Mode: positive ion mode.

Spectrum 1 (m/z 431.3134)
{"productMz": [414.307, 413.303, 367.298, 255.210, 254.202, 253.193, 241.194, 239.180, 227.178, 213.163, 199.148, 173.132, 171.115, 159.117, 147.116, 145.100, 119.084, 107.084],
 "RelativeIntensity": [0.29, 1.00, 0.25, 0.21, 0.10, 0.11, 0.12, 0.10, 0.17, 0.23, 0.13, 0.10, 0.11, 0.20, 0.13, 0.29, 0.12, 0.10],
 "ion": ["", "C27H41O3+", "", "C19H27+", "", "C19H25+", "C18H25+", "C18H23+", "C17H23+", "C16H21+", "C15H19+", "C13H17+", "C13H15+", "C12H15+", "C11H15+", "C11H13+", "", "C8H11+"]}
Assignment: [M+H-2H2O]+ of C27H46O6; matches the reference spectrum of CC(CCCC(CO)C(=O)O)C1CCC2C3C(O)CC4CC(O)CCC4(C)C3CC(O)C12C. It comes off at 358 s.

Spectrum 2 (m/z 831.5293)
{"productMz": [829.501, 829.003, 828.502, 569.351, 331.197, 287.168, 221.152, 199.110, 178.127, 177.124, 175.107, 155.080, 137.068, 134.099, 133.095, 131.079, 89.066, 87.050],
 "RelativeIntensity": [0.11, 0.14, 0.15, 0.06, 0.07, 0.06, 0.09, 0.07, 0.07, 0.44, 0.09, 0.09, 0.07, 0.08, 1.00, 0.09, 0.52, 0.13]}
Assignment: No annotation. It comes off at 280 s.

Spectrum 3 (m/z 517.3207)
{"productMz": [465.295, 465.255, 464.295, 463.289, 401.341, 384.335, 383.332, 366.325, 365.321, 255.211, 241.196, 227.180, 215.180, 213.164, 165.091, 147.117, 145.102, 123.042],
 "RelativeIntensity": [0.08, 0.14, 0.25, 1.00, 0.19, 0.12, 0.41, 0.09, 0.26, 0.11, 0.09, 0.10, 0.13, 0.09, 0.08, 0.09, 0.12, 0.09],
 "ion": ["", "", "", "C27H43O4S+", "C24H49O2S+", "", "C24H47OS+", "", "C24H45S+", "C19H27+", "C18H25+", "C17H23+", "C16H23+", "C16H21+", "C10H13O2+", "C11H15+", "C11H13+", ""]}
Assignment: C27H49O7S+; most likely C27H48O7S as [M+H]+. No structure assigned. Class: Steroids and steroid derivatives. It comes off at 357 s.
Ranked candidates for C27H48O7S [M+H]+: CC(CCCC(C)C1CCC2C3C(O)CC4CC(O)CCC4(C)C3CC(O)C12C)COS(=O)(=O)O (in silico): 0.13; not listed: 0.87

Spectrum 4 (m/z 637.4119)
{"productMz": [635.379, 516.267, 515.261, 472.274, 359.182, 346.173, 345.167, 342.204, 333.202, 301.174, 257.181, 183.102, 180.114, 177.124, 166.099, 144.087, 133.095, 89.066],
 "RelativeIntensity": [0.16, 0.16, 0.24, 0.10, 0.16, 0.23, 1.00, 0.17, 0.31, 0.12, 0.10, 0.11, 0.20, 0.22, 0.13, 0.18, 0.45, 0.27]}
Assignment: No annotation. It comes off at 281 s.

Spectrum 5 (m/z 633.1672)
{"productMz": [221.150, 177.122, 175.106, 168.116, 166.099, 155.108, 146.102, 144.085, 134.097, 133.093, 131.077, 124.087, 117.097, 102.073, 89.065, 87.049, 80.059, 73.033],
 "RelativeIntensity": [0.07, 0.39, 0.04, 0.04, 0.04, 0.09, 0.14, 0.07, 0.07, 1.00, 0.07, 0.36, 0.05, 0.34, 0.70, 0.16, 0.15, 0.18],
 "ion": ["", "", "", "", "C5H13FN3O2+", "C9H15O2+", "", "C7H14NS+", "", "", "", "", "", "", "", "", "", ""]}
Assignment: Formula only (level 4): C29H25FN8O6S, [M+H]+. It comes off at 314 s.

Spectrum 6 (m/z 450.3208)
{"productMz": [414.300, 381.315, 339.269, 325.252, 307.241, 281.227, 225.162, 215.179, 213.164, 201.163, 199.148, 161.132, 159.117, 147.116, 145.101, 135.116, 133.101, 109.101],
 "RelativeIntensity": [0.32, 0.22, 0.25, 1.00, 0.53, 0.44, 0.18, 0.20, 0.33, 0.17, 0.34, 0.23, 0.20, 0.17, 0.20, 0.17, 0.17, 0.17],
 "ion": ["C26H40NO3+", "", "C24H35O+", "C23H33O+", "C23H31+", "", "C17H21+", "C16H23+", "C16H21+", "C15H21+", "C15H19+", "C12H17+", "C12H15+", "C11H15+", "C11H13+", "C10H15+", "C10H13+", "C8H13+"]}
Assignment: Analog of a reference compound (CC(CCC(=O)N(C)CC(=O)O)C1CCC2C3C(O)CC4CC(O)CCC4(C)C3CCC12C); mass difference -14.0157, -CH2. 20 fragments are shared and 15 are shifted. Likely C26H43NO5, observed as [M+H]+. The link is tentative. It comes off at 353 s.

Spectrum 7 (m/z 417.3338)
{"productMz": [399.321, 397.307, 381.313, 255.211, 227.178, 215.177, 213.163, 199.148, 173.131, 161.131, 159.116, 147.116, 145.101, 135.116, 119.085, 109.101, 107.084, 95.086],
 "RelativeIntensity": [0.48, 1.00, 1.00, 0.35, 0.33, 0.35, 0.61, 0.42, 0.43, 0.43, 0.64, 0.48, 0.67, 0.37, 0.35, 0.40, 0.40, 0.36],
 "ion": ["", "", "C27H41O+", "C19H27+", "C17H23+", "", "C16H21+", "C15H19+", "C13H17+", "C12H17+", "C12H15+", "C11H15+", "C11H13+", "C10H15+", "C9H11+", "C8H13+", "C8H11+", "C7H11+"]}
Assignment: The ion is C27H45O3+. Class: Steroids and steroid derivatives. It comes off at 352 s.

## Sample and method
Organism or sample type: Homo sapiens
Mass spectrometer: maXis
Extract: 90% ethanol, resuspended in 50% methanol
Material: feces (swab extract)
Method: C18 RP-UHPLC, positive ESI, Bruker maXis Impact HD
Dataset: feeding study
MassIVE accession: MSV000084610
